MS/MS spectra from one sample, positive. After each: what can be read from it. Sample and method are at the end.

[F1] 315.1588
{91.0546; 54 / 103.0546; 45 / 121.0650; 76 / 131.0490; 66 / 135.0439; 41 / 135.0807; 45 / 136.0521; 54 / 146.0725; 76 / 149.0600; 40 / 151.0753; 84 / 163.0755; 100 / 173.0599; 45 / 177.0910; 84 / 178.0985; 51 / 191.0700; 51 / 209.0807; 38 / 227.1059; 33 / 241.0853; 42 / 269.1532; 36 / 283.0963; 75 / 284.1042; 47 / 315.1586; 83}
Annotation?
Ion formula C19H23O4+; adduct and structure open. (p = 0.98). Energy setting: 27.5.
Peak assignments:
  91.0546: C7H7+
  103.0546: C8H7+
  121.0650: C8H9O+ (loss of C11H14O3)
  131.0490: C9H7O+ (loss of C10H16O3)
  135.0439: C8H7O2+ (loss of C11H16O2)
  135.0807: C9H11O+ (loss of C10H12O3)
  136.0521: C8H8O2+•
  146.0725: C10H10O+•
  149.0600: C9H9O2+ (loss of C10H14O2)
  151.0753: C9H11O2+ (loss of C10H12O2)
  163.0755: C10H11O2+ (loss of C9H12O2)
  173.0599: C11H9O2+ (loss of C8H14O2)
  177.0910: C11H13O2+ (loss of C8H10O2)
  178.0985: C11H14O2+•
  191.0700: C11H11O3+ (loss of C8H12O)
  209.0807: C11H13O4+ (loss of C8H10)
  227.1059: C15H15O2+ (loss of C4H8O2)
  241.0853: C15H13O3+ (loss of C4H10O)
  269.1532: C18H21O2+ (loss of CH2O2)
  315.1586: C19H23O4+ precursor

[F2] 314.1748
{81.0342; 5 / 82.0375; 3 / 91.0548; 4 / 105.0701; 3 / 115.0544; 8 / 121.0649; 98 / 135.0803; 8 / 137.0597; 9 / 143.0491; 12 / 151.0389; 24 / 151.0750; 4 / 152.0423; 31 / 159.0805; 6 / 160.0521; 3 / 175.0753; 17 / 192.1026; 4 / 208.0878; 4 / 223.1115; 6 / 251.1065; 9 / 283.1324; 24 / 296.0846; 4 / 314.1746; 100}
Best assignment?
Ion formula C19H24NO3+; adduct and structure open. Likely class: Isoquinolines and derivatives. (p = 1.00). Energy setting: 27.5.
Peak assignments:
  81.0342: C5H5O+
  91.0548: C7H7+
  115.0544: C9H7+ (loss of C10H17NO3)
  121.0649: C8H9O+ (loss of C11H15NO2)
  135.0803: C9H11O+ (loss of C10H13NO2)
  137.0597: C8H9O2+ (loss of C11H15NO)
  143.0491: C10H7O+ (loss of C9H17NO2)
  151.0389: C8H7O3+ (loss of C11H17N)
  159.0805: C11H11O+ (loss of C8H13NO2)
  175.0753: C11H11O2+ (loss of C8H13NO)
  223.1115: C16H15O+ (loss of C3H9NO2)
  251.1065: C17H15O2+ (loss of C2H9NO)
  283.1324: C18H19O3+ (loss of CH5N)
  314.1746: C19H24NO3+ precursor

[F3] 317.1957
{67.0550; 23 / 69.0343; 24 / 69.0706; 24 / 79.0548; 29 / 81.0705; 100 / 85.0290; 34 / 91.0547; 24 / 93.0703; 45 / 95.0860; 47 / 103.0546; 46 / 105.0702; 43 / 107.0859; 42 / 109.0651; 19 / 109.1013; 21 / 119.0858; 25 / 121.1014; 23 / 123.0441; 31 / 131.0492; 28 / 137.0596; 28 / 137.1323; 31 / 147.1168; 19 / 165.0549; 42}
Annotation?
Ion C16H29O6+, likely [M+H]+ of C16H28O6; structure open. (p = 0.98). Energy setting: 27.5.
Peak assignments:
  67.0550: C5H7+
  69.0343: C4H5O+
  69.0706: C5H9+
  79.0548: C6H7+
  81.0705: C6H9+
  85.0290: C4H5O2+
  91.0547: C7H7+
  93.0703: C7H9+
  95.0860: C7H11+
  103.0546: C8H7+
  105.0702: C8H9+
  107.0859: C8H11+
  109.0651: C7H9O+
  109.1013: C8H13+
  119.0858: C9H11+ (loss of C7H18O6)
  121.1014: C9H13+ (loss of C7H16O6)
  123.0441: C7H7O2+ (loss of C9H22O4)
  131.0492: C9H7O+ (loss of C7H22O5)
  137.0596: C8H9O2+ (loss of C8H20O4)
  137.1323: C10H17+ (loss of C6H12O6)
  147.1168: C11H15+ (loss of C5H14O6)
  165.0549: C9H9O3+ (loss of C7H20O3)

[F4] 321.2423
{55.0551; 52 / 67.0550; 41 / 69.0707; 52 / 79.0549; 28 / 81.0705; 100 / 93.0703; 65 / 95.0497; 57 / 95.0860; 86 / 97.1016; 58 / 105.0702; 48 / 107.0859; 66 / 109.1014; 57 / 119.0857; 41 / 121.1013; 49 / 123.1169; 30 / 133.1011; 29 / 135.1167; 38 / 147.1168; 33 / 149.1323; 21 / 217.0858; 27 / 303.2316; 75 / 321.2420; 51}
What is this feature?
Ion C20H33O3+, likely [M+H]+ of C20H32O3; structure open. (p = 0.78). Energy setting: 27.5.
Peak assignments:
  55.0551: C4H7+
  67.0550: C5H7+
  69.0707: C5H9+
  79.0549: C6H7+
  81.0705: C6H9+
  93.0703: C7H9+
  95.0497: C6H7O+
  95.0860: C7H11+
  97.1016: C7H13+
  105.0702: C8H9+
  107.0859: C8H11+
  109.1014: C8H13+
  119.0857: C9H11+
  121.1013: C9H13+
  123.1169: C9H15+ (loss of C11H18O3)
  133.1011: C10H13+ (loss of C10H20O3)
  135.1167: C10H15+ (loss of C10H18O3)
  147.1168: C11H15+ (loss of C9H18O3)
  149.1323: C11H17+ (loss of C9H16O3)
  303.2316: C20H31O2+ (loss of H2O)
  321.2420: C20H33O3+ precursor

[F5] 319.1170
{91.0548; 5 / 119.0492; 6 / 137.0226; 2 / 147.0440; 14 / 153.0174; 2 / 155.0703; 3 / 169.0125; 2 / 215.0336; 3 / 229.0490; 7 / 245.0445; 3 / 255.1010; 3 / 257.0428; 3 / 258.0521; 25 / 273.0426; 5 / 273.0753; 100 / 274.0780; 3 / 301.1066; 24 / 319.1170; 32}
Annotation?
Ion C17H19O6+, likely [M+H]+ of C17H18O6; structure open. (p = 0.79). Energy setting: 27.5.
Peak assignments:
  91.0548: C7H7+
  119.0492: C8H7O+
  147.0440: C9H7O2+ (loss of C8H12O4)
  229.0490: C13H9O4+ (loss of C4H10O2)
  258.0521: C14H10O5+•
  273.0753: C15H13O5+ (loss of C2H6O)
  301.1066: C17H17O5+ (loss of H2O)
  319.1170: C17H19O6+ precursor

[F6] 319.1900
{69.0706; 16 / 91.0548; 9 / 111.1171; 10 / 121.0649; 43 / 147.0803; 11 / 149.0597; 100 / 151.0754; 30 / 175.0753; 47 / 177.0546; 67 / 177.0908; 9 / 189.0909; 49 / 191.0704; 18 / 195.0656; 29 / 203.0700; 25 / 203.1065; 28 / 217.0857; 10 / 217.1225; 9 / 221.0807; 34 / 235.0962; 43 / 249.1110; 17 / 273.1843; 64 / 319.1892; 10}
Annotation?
Ion formula C19H27O4+; adduct and structure open. (p = 1.00). Energy setting: 27.5.
Peak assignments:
  69.0706: C5H9+
  91.0548: C7H7+
  111.1171: C8H15+
  121.0649: C8H9O+ (loss of C11H18O3)
  147.0803: C10H11O+ (loss of C9H16O3)
  149.0597: C9H9O2+ (loss of C10H18O2)
  151.0754: C9H11O2+ (loss of C10H16O2)
  175.0753: C11H11O2+ (loss of C8H16O2)
  177.0546: C10H9O3+ (loss of C9H18O)
  177.0908: C11H13O2+ (loss of C8H14O2)
  189.0909: C12H13O2+ (loss of C7H14O2)
  191.0704: C11H11O3+ (loss of C8H16O)
  195.0656: C10H11O4+ (loss of C9H16)
  203.0700: C12H11O3+ (loss of C7H16O)
  203.1065: C13H15O2+ (loss of C6H12O2)
  217.0857: C13H13O3+ (loss of C6H14O)
  217.1225: C14H17O2+ (loss of C5H10O2)
  221.0807: C12H13O4+ (loss of C7H14)
  235.0962: C13H15O4+ (loss of C6H12)
  273.1843: C18H25O2+ (loss of CH2O2)
  319.1892: C19H27O4+ precursor

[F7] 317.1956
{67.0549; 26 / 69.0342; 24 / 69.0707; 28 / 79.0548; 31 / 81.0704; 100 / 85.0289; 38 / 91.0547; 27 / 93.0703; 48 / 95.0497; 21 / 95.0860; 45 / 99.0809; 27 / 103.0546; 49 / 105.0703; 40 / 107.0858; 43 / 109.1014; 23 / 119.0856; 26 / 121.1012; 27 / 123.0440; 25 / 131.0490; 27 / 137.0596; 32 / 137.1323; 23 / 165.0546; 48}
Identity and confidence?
Ion C16H29O6+, likely [M+H]+ of C16H28O6; structure open. (p = 0.98). Energy setting: 27.5.
Peak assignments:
  67.0549: C5H7+
  69.0342: C4H5O+
  69.0707: C5H9+
  79.0548: C6H7+
  81.0704: C6H9+
  85.0289: C4H5O2+
  91.0547: C7H7+
  93.0703: C7H9+
  95.0497: C6H7O+
  95.0860: C7H11+
  99.0809: C6H11O+
  103.0546: C8H7+
  105.0703: C8H9+
  107.0858: C8H11+
  109.1014: C8H13+
  119.0856: C9H11+ (loss of C7H18O6)
  121.1012: C9H13+ (loss of C7H16O6)
  123.0440: C7H7O2+ (loss of C9H22O4)
  131.0490: C9H7O+ (loss of C7H22O5)
  137.0596: C8H9O2+ (loss of C8H20O4)
  137.1323: C10H17+ (loss of C6H12O6)
  165.0546: C9H9O3+ (loss of C7H20O3)

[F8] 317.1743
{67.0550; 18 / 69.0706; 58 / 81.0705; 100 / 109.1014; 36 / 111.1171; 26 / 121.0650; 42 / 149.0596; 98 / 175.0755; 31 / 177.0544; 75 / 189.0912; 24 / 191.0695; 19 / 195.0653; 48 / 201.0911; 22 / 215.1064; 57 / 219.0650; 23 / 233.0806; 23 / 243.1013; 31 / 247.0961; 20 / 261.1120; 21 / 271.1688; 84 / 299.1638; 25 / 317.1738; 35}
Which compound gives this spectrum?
Ion formula C19H25O4+; adduct and structure open. (p = 1.00). Energy setting: 27.5.
Peak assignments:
  67.0550: C5H7+
  69.0706: C5H9+
  81.0705: C6H9+
  109.1014: C8H13+
  111.1171: C8H15+
  121.0650: C8H9O+ (loss of C11H16O3)
  149.0596: C9H9O2+ (loss of C10H16O2)
  175.0755: C11H11O2+ (loss of C8H14O2)
  177.0544: C10H9O3+ (loss of C9H16O)
  189.0912: C12H13O2+ (loss of C7H12O2)
  191.0695: C11H11O3+ (loss of C8H14O)
  195.0653: C10H11O4+ (loss of C9H14)
  201.0911: C13H13O2+ (loss of C6H12O2)
  215.1064: C14H15O2+ (loss of C5H10O2)
  219.0650: C12H11O4+ (loss of C7H14)
  233.0806: C13H13O4+ (loss of C6H12)
  243.1013: C15H15O3+ (loss of C4H10O)
  247.0961: C14H15O4+ (loss of C5H10)
  261.1120: C15H17O4+ (loss of C4H8)
  271.1688: C18H23O2+ (loss of CH2O2)
  299.1638: C19H23O3+ (loss of H2O)
  317.1738: C19H25O4+ precursor

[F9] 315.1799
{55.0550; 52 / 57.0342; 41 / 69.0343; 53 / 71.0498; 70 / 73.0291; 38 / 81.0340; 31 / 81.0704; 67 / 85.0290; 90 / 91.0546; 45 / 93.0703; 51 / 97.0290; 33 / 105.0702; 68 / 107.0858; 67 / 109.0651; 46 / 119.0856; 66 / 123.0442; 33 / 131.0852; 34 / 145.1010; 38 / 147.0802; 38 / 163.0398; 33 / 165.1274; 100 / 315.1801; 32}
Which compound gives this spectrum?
Ion formula C16H27O6+; adduct and structure open. (p = 0.99). Energy setting: 27.5.
Peak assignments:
  55.0550: C4H7+
  57.0342: C3H5O+
  69.0343: C4H5O+
  71.0498: C4H7O+
  73.0291: C3H5O2+
  81.0340: C5H5O+
  81.0704: C6H9+
  85.0290: C4H5O2+
  91.0546: C7H7+
  93.0703: C7H9+
  97.0290: C5H5O2+
  105.0702: C8H9+
  107.0858: C8H11+
  109.0651: C7H9O+
  119.0856: C9H11+ (loss of C7H16O6)
  123.0442: C7H7O2+ (loss of C9H20O4)
  131.0852: C10H11+ (loss of C6H16O6)
  145.1010: C11H13+ (loss of C5H14O6)
  147.0802: C10H11O+ (loss of C6H16O5)
  163.0398: C9H7O3+ (loss of C7H20O3)
  165.1274: C11H17O+ (loss of C5H10O5)
  315.1801: C16H27O6+ precursor

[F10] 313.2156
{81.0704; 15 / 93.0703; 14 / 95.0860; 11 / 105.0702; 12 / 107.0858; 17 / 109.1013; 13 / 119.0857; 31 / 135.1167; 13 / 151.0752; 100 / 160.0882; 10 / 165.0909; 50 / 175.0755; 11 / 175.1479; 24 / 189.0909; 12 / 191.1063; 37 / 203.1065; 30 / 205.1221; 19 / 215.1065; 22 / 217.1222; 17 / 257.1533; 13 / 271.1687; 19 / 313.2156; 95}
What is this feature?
Ion formula C21H29O2+; adduct and structure open. (p = 1.00). Energy setting: 27.5.
Peak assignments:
  81.0704: C6H9+
  93.0703: C7H9+
  95.0860: C7H11+
  105.0702: C8H9+
  107.0858: C8H11+
  109.1013: C8H13+
  119.0857: C9H11+ (loss of C12H18O2)
  135.1167: C10H15+ (loss of C11H14O2)
  151.0752: C9H11O2+ (loss of C12H18)
  160.0882: C11H12O+•
  165.0909: C10H13O2+ (loss of C11H16)
  175.0755: C11H11O2+ (loss of C10H18)
  175.1479: C13H19+ (loss of C8H10O2)
  189.0909: C12H13O2+ (loss of C9H16)
  191.1063: C12H15O2+ (loss of C9H14)
  203.1065: C13H15O2+ (loss of C8H14)
  205.1221: C13H17O2+ (loss of C8H12)
  215.1065: C14H15O2+ (loss of C7H14)
  217.1222: C14H17O2+ (loss of C7H12)
  257.1533: C17H21O2+ (loss of C4H8)
  271.1687: C18H23O2+ (loss of C3H6)
  313.2156: C21H29O2+ precursor

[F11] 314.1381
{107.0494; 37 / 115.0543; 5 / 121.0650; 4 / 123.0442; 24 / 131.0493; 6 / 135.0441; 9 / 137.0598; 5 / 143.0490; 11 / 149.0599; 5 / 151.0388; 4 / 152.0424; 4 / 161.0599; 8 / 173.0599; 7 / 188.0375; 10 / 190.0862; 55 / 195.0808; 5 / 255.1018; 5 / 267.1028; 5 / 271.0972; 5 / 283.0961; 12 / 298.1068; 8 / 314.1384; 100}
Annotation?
Ion C18H20NO4+, likely [M+H]+ of C18H19NO4; structure open. (p = 0.95). Energy setting: 27.5.
Candidates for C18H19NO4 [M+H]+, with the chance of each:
  CN1CCc2cc3c(cc2C1Cc1ccc(O)c(O)c1)OCO3 (in silico) (13%)
  none of these (87%)
Peak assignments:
  107.0494: C7H7O+
  115.0543: C9H7+ (loss of C9H13NO4)
  121.0650: C8H9O+ (loss of C10H11NO3)
  123.0442: C7H7O2+ (loss of C11H13NO2)
  131.0493: C9H7O+ (loss of C9H13NO3)
  135.0441: C8H7O2+ (loss of C10H13NO2)
  137.0598: C8H9O2+ (loss of C10H11NO2)
  143.0490: C10H7O+ (loss of C8H13NO3)
  149.0599: C9H9O2+ (loss of C9H11NO2)
  151.0388: C8H7O3+ (loss of C10H13NO)
  161.0599: C10H9O2+ (loss of C8H11NO2)
  173.0599: C11H9O2+ (loss of C7H11NO2)
  190.0862: C11H12NO2+ (loss of C7H8O2)
  195.0808: C14H11O+ (loss of C4H9NO3)
  255.1018: C16H15O3+ (loss of C2H5NO)
  267.1028: C17H15O3+ (loss of CH5NO)
  271.0972: C16H15O4+ (loss of C2H5N)
  283.0961: C17H15O4+ (loss of CH5N)
  298.1068: C17H16NO4+ (loss of CH4)
  314.1384: C18H20NO4+ precursor

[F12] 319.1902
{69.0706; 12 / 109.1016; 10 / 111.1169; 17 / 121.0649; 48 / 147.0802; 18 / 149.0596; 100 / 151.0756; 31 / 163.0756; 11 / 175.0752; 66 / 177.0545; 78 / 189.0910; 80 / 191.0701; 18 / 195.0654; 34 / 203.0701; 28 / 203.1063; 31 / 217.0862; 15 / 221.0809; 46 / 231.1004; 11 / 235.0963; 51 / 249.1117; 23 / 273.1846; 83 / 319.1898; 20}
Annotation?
Ion formula C19H27O4+; adduct and structure open. (p = 1.00). Energy setting: 27.5.
Peak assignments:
  69.0706: C5H9+
  109.1016: C8H13+
  111.1169: C8H15+
  121.0649: C8H9O+ (loss of C11H18O3)
  147.0802: C10H11O+ (loss of C9H16O3)
  149.0596: C9H9O2+ (loss of C10H18O2)
  151.0756: C9H11O2+ (loss of C10H16O2)
  163.0756: C10H11O2+ (loss of C9H16O2)
  175.0752: C11H11O2+ (loss of C8H16O2)
  177.0545: C10H9O3+ (loss of C9H18O)
  189.0910: C12H13O2+ (loss of C7H14O2)
  191.0701: C11H11O3+ (loss of C8H16O)
  195.0654: C10H11O4+ (loss of C9H16)
  203.0701: C12H11O3+ (loss of C7H16O)
  203.1063: C13H15O2+ (loss of C6H12O2)
  217.0862: C13H13O3+ (loss of C6H14O)
  221.0809: C12H13O4+ (loss of C7H14)
  235.0963: C13H15O4+ (loss of C6H12)
  249.1117: C14H17O4+ (loss of C5H10)
  273.1846: C18H25O2+ (loss of CH2O2)
  319.1898: C19H27O4+ precursor

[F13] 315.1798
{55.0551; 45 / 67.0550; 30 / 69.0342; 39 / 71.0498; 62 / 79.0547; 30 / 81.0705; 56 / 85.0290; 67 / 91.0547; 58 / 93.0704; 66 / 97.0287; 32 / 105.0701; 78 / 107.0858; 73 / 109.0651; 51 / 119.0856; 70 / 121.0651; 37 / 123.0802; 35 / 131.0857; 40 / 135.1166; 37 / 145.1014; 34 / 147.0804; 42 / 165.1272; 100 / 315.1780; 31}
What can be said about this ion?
Ion formula C16H27O6+; adduct and structure open. (p = 0.99). Energy setting: 27.5.
Peak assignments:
  55.0551: C4H7+
  67.0550: C5H7+
  69.0342: C4H5O+
  71.0498: C4H7O+
  79.0547: C6H7+
  81.0705: C6H9+
  85.0290: C4H5O2+
  91.0547: C7H7+
  93.0704: C7H9+
  97.0287: C5H5O2+
  105.0701: C8H9+
  107.0858: C8H11+
  109.0651: C7H9O+
  119.0856: C9H11+ (loss of C7H16O6)
  121.0651: C8H9O+ (loss of C8H18O5)
  123.0802: C8H11O+ (loss of C8H16O5)
  131.0857: C10H11+ (loss of C6H16O6)
  135.1166: C10H15+ (loss of C6H12O6)
  145.1014: C11H13+ (loss of C5H14O6)
  147.0804: C10H11O+ (loss of C6H16O5)
  165.1272: C11H17O+ (loss of C5H10O5)
  315.1780: C16H27O6+ precursor

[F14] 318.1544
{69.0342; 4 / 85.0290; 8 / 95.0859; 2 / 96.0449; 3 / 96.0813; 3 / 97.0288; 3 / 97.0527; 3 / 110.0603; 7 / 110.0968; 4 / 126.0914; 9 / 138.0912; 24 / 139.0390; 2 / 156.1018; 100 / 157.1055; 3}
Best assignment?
Ion C14H24NO7+, likely [M+H]+ of C14H23NO7; structure open. (p = 0.98). Energy setting: 27.5.
Peak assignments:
  85.0290: C4H5O2+
  110.0603: C6H8NO+
  126.0914: C7H12NO+ (loss of C7H12O6)
  138.0912: C8H12NO+ (loss of C6H12O6)
  156.1018: C8H14NO2+ (loss of C6H10O5)

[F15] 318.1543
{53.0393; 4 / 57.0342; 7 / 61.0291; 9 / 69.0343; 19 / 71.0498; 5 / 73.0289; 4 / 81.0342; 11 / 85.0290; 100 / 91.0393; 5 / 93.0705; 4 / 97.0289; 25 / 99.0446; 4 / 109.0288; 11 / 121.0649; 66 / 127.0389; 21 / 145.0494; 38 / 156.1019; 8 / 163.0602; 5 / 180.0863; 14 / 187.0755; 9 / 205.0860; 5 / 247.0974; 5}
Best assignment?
Ion formula C14H24NO7+; adduct and structure open. (p = 1.00). Energy setting: 27.5.
Peak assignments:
  57.0342: C3H5O+
  61.0291: C2H5O2+
  69.0343: C4H5O+
  71.0498: C4H7O+
  73.0289: C3H5O2+
  81.0342: C5H5O+
  85.0290: C4H5O2+
  91.0393: C3H7O3+
  97.0289: C5H5O2+
  99.0446: C5H7O2+
  109.0288: C6H5O2+
  121.0649: C8H9O+ (loss of C6H15NO6)
  127.0389: C6H7O3+ (loss of C8H17NO4)
  145.0494: C6H9O4+ (loss of C8H15NO3)
  156.1019: C8H14NO2+ (loss of C6H10O5)
  163.0602: C6H11O5+ (loss of C8H13NO2)
  180.0863: C6H14NO5+ (loss of C8H10O2)
  187.0755: C12H11O2+ (loss of C2H13NO5)
  205.0860: C12H13O3+ (loss of C2H11NO4)
  247.0974: C14H15O4+ (loss of H9NO3)

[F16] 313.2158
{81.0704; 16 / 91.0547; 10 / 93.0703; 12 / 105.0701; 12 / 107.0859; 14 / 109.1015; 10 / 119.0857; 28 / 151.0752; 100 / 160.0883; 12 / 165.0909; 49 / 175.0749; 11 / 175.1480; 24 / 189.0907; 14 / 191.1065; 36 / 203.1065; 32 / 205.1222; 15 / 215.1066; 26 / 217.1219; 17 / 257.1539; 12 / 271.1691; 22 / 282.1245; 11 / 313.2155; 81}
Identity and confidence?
Ion formula C21H29O2+; adduct and structure open. (p = 1.00). Energy setting: 27.5.
Peak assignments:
  81.0704: C6H9+
  91.0547: C7H7+
  93.0703: C7H9+
  105.0701: C8H9+
  107.0859: C8H11+
  109.1015: C8H13+
  119.0857: C9H11+ (loss of C12H18O2)
  151.0752: C9H11O2+ (loss of C12H18)
  160.0883: C11H12O+•
  165.0909: C10H13O2+ (loss of C11H16)
  175.0749: C11H11O2+ (loss of C10H18)
  175.1480: C13H19+ (loss of C8H10O2)
  189.0907: C12H13O2+ (loss of C9H16)
  191.1065: C12H15O2+ (loss of C9H14)
  203.1065: C13H15O2+ (loss of C8H14)
  205.1222: C13H17O2+ (loss of C8H12)
  215.1066: C14H15O2+ (loss of C7H14)
  217.1219: C14H17O2+ (loss of C7H12)
  257.1539: C17H21O2+ (loss of C4H8)
  271.1691: C18H23O2+ (loss of C3H6)
  313.2155: C21H29O2+ precursor

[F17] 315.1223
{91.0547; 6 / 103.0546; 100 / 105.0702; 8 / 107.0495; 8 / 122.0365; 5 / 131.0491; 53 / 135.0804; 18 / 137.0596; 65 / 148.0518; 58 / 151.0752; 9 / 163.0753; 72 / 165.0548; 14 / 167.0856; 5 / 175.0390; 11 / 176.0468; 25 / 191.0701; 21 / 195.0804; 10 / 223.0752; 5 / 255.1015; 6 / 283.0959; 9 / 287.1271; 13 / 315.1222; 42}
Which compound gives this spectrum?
Ion C18H19O5+, likely [M+H]+ of C18H18O5; structure open. (p = 0.99). Energy setting: 27.5.
Peak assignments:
  91.0547: C7H7+
  103.0546: C8H7+
  105.0702: C8H9+
  107.0495: C7H7O+
  131.0491: C9H7O+ (loss of C9H12O4)
  135.0804: C9H11O+ (loss of C9H8O4)
  137.0596: C8H9O2+ (loss of C10H10O3)
  148.0518: C9H8O2+•
  151.0752: C9H11O2+ (loss of C9H8O3)
  163.0753: C10H11O2+ (loss of C8H8O3)
  165.0548: C9H9O3+ (loss of C9H10O2)
  167.0856: C13H11+ (loss of C5H8O5)
  175.0390: C10H7O3+ (loss of C8H12O2)
  176.0468: C10H8O3+•
  191.0701: C11H11O3+ (loss of C7H8O2)
  195.0804: C14H11O+ (loss of C4H8O4)
  223.0752: C15H11O2+ (loss of C3H8O3)
  255.1015: C16H15O3+ (loss of C2H4O2)
  283.0959: C17H15O4+ (loss of CH4O)
  287.1271: C17H19O4+ (loss of CO)
  315.1222: C18H19O5+ precursor

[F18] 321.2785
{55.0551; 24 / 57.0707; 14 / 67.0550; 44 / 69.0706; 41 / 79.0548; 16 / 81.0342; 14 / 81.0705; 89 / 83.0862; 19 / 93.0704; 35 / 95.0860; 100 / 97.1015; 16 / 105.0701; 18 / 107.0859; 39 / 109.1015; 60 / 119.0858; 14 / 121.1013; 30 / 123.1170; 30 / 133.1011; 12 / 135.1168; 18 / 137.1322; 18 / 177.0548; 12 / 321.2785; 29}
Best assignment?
Ion formula C21H37O2+; adduct and structure open. (p = 1.00). Energy setting: 27.5.
Peak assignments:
  55.0551: C4H7+
  57.0707: C4H9+
  67.0550: C5H7+
  69.0706: C5H9+
  79.0548: C6H7+
  81.0342: C5H5O+
  81.0705: C6H9+
  83.0862: C6H11+
  93.0704: C7H9+
  95.0860: C7H11+
  97.1015: C7H13+
  105.0701: C8H9+
  107.0859: C8H11+
  109.1015: C8H13+
  119.0858: C9H11+
  121.1013: C9H13+
  123.1170: C9H15+ (loss of C12H22O2)
  133.1011: C10H13+ (loss of C11H24O2)
  135.1168: C10H15+ (loss of C11H22O2)
  137.1322: C10H17+ (loss of C11H20O2)
  321.2785: C21H37O2+ precursor

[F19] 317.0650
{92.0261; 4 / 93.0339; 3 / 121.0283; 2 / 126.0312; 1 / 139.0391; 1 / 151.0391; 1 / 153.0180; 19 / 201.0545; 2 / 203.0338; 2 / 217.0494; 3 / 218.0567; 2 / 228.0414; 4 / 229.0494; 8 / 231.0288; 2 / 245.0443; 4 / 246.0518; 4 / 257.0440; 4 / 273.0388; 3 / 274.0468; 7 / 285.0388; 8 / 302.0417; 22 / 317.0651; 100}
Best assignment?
Ion formula C16H13O7+; adduct and structure open. Likely class: Flavonoids. (p = 1.00). Energy setting: 27.5.
Peak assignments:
  92.0261: C6H4O+•
  93.0339: C6H5O+
  121.0283: C7H5O2+ (loss of C9H8O5)
  139.0391: C7H7O3+ (loss of C9H6O4)
  151.0391: C8H7O3+ (loss of C8H6O4)
  153.0180: C7H5O4+ (loss of C9H8O3)
  201.0545: C12H9O3+ (loss of C4H4O4)
  203.0338: C11H7O4+ (loss of C5H6O3)
  217.0494: C12H9O4+ (loss of C4H4O3)
  228.0414: C13H8O4+•
  229.0494: C13H9O4+ (loss of C3H4O3)
  231.0288: C12H7O5+ (loss of C4H6O2)
  245.0443: C13H9O5+ (loss of C3H4O2)
  246.0518: C13H10O5+•
  257.0440: C14H9O5+ (loss of C2H4O2)
  273.0388: C14H9O6+ (loss of C2H4O)
  274.0468: C14H10O6+•
  285.0388: C15H9O6+ (loss of CH4O)
  302.0417: C15H10O7+•
  317.0651: C16H13O7+ precursor

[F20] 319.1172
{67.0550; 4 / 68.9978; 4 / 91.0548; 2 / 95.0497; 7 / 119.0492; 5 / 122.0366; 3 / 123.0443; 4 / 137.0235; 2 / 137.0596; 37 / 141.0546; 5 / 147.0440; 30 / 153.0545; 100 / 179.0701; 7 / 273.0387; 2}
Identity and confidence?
Ion C17H19O6+, likely [M+H]+ of C17H18O6; structure open. Likely class: Flavonoids. (p = 0.98). Energy setting: 27.5.
Candidates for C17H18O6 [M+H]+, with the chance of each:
  Epicatechin 5,3'-dimethyl ether, COc1cc(C2Oc3cc(O)cc(OC)c3CC2O)ccc1O (13%)
  Catechin 7,4'-dimethyl ether, COc1cc(O)c2c(c1)OC(c1ccc(OC)c(O)c1)C(O)C2 (5%)
  none of these (82%)
Peak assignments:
  67.0550: C5H7+
  68.9978: C3HO2+
  95.0497: C6H7O+
  119.0492: C8H7O+
  123.0443: C7H7O2+ (loss of C10H12O4)
  137.0596: C8H9O2+ (loss of C9H10O4)
  141.0546: C7H9O3+ (loss of C10H10O3)
  147.0440: C9H7O2+ (loss of C8H12O4)
  153.0545: C8H9O3+ (loss of C9H10O3)
  179.0701: C10H11O3+ (loss of C7H8O3)

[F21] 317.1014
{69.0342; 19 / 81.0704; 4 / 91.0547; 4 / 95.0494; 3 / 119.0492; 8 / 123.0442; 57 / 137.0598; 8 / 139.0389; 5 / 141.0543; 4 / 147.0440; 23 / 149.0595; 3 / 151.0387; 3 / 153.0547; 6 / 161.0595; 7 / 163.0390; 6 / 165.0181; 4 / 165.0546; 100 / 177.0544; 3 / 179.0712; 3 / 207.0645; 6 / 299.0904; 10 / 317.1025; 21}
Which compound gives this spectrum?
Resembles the [M+H]+ spectrum of 3`,4,4`,5,7-Pentahydroxyflavan (Oc1cc(O)c2c(c1)OC(c1ccc(O)c(O)c1)CC2O, m/z 291.0863); the precursor differs by +C2H2. 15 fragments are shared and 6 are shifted. Formula C17H16O6, [M+H]+. Likely change: C2H2 more (two carbons and a double bond). Treat the relationship as a lead only. Energy setting: 27.5.
Peak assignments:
  91.0547: C7H7+
  95.0494: C6H7O+
  119.0492: C8H7O+ (loss of C9H10O5)
  123.0442: C7H7O2+ (loss of C10H10O4)
  137.0598: C8H9O2+ (loss of C9H8O4)
  139.0389: C7H7O3+ (loss of C10H10O3)
  147.0440: C9H7O2+ (loss of C8H10O4)
  149.0595: C9H9O2+ (loss of C8H8O4)
  151.0387: C8H7O3+ (loss of C9H10O3)
  153.0547: C8H9O3+ (loss of C9H8O3)
  161.0595: C10H9O2+ (loss of C7H8O4)
  163.0390: C9H7O3+ (loss of C8H10O3)
  165.0546: C9H9O3+ (loss of C8H8O3)
  177.0544: C10H9O3+ (loss of C7H8O3)
  179.0712: C10H11O3+ (loss of C7H6O3)
  207.0645: C11H11O4+ (loss of C6H6O2)
  317.1025: C17H17O6+ precursor

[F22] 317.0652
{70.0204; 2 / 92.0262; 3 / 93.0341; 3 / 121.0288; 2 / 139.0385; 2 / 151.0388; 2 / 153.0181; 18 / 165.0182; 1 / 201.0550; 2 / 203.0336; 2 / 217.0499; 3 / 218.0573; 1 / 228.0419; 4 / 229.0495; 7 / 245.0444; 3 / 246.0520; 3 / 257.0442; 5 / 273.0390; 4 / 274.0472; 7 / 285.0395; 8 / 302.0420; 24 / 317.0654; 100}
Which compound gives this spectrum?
Ion formula C16H13O7+; adduct and structure open. Likely class: Flavonoids. (p = 1.00). Energy setting: 27.5.
Peak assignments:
  92.0262: C6H4O+•
  93.0341: C6H5O+
  121.0288: C7H5O2+ (loss of C9H8O5)
  139.0385: C7H7O3+ (loss of C9H6O4)
  151.0388: C8H7O3+ (loss of C8H6O4)
  153.0181: C7H5O4+ (loss of C9H8O3)
  165.0182: C8H5O4+ (loss of C8H8O3)
  201.0550: C12H9O3+ (loss of C4H4O4)
  203.0336: C11H7O4+ (loss of C5H6O3)
  217.0499: C12H9O4+ (loss of C4H4O3)
  228.0419: C13H8O4+•
  229.0495: C13H9O4+ (loss of C3H4O3)
  245.0444: C13H9O5+ (loss of C3H4O2)
  246.0520: C13H10O5+•
  257.0442: C14H9O5+ (loss of C2H4O2)
  273.0390: C14H9O6+ (loss of C2H4O)
  274.0472: C14H10O6+•
  285.0395: C15H9O6+ (loss of CH4O)
  302.0420: C15H10O7+•
  317.0654: C16H13O7+ precursor

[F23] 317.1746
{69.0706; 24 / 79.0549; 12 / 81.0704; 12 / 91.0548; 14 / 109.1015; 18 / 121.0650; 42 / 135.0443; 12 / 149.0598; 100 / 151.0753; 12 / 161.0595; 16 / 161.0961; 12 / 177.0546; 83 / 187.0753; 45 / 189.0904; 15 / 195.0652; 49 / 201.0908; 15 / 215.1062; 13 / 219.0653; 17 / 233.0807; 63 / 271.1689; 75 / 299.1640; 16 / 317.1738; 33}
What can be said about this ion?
Ion formula C19H25O4+; adduct and structure open. (p = 1.00). Energy setting: 27.5.
Peak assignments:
  69.0706: C5H9+
  79.0549: C6H7+
  81.0704: C6H9+
  91.0548: C7H7+
  109.1015: C8H13+
  121.0650: C8H9O+ (loss of C11H16O3)
  135.0443: C8H7O2+ (loss of C11H18O2)
  149.0598: C9H9O2+ (loss of C10H16O2)
  151.0753: C9H11O2+ (loss of C10H14O2)
  161.0595: C10H9O2+ (loss of C9H16O2)
  161.0961: C11H13O+ (loss of C8H12O3)
  177.0546: C10H9O3+ (loss of C9H16O)
  187.0753: C12H11O2+ (loss of C7H14O2)
  189.0904: C12H13O2+ (loss of C7H12O2)
  195.0652: C10H11O4+ (loss of C9H14)
  201.0908: C13H13O2+ (loss of C6H12O2)
  215.1062: C14H15O2+ (loss of C5H10O2)
  219.0653: C12H11O4+ (loss of C7H14)
  233.0807: C13H13O4+ (loss of C6H12)
  271.1689: C18H23O2+ (loss of CH2O2)
  299.1640: C19H23O3+ (loss of H2O)
  317.1738: C19H25O4+ precursor

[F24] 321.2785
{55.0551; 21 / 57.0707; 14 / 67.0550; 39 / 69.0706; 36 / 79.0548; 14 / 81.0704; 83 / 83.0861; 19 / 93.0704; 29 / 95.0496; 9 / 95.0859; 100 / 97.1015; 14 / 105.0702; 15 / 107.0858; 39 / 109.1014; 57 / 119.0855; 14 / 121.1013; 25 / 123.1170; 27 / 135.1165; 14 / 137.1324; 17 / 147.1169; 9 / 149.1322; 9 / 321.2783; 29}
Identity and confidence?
Ion formula C21H37O2+; adduct and structure open. (p = 1.00). Energy setting: 27.5.
Peak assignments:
  55.0551: C4H7+
  57.0707: C4H9+
  67.0550: C5H7+
  69.0706: C5H9+
  79.0548: C6H7+
  81.0704: C6H9+
  83.0861: C6H11+
  93.0704: C7H9+
  95.0496: C6H7O+
  95.0859: C7H11+
  97.1015: C7H13+
  105.0702: C8H9+
  107.0858: C8H11+
  109.1014: C8H13+
  119.0855: C9H11+
  121.1013: C9H13+
  123.1170: C9H15+ (loss of C12H22O2)
  135.1165: C10H15+ (loss of C11H22O2)
  137.1324: C10H17+ (loss of C11H20O2)
  147.1169: C11H15+ (loss of C10H22O2)
  149.1322: C11H17+ (loss of C10H20O2)
  321.2783: C21H37O2+ precursor

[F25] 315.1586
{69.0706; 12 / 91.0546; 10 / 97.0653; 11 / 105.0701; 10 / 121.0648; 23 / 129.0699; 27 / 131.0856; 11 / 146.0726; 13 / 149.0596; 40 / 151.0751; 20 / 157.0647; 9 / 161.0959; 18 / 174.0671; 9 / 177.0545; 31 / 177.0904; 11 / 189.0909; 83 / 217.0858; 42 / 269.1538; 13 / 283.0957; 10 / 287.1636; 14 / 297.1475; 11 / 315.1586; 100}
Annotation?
Ion formula C19H23O4+; adduct and structure open. (p = 0.99). Energy setting: 27.5.
Peak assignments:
  69.0706: C5H9+
  91.0546: C7H7+
  97.0653: C6H9O+
  105.0701: C8H9+
  121.0648: C8H9O+ (loss of C11H14O3)
  129.0699: C10H9+ (loss of C9H14O4)
  131.0856: C10H11+ (loss of C9H12O4)
  146.0726: C10H10O+•
  149.0596: C9H9O2+ (loss of C10H14O2)
  151.0751: C9H11O2+ (loss of C10H12O2)
  157.0647: C11H9O+ (loss of C8H14O3)
  161.0959: C11H13O+ (loss of C8H10O3)
  174.0671: C11H10O2+•
  177.0545: C10H9O3+ (loss of C9H14O)
  177.0904: C11H13O2+ (loss of C8H10O2)
  189.0909: C12H13O2+ (loss of C7H10O2)
  217.0858: C13H13O3+ (loss of C6H10O)
  269.1538: C18H21O2+ (loss of CH2O2)
  287.1636: C18H23O3+ (loss of CO)
  315.1586: C19H23O4+ precursor

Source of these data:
Source given for the study: Cinnamomum camphora
Instrument: Q Exactive
Title: Reference metabolome of Cinnamomum camphora, several tissues, redundant spectra removed
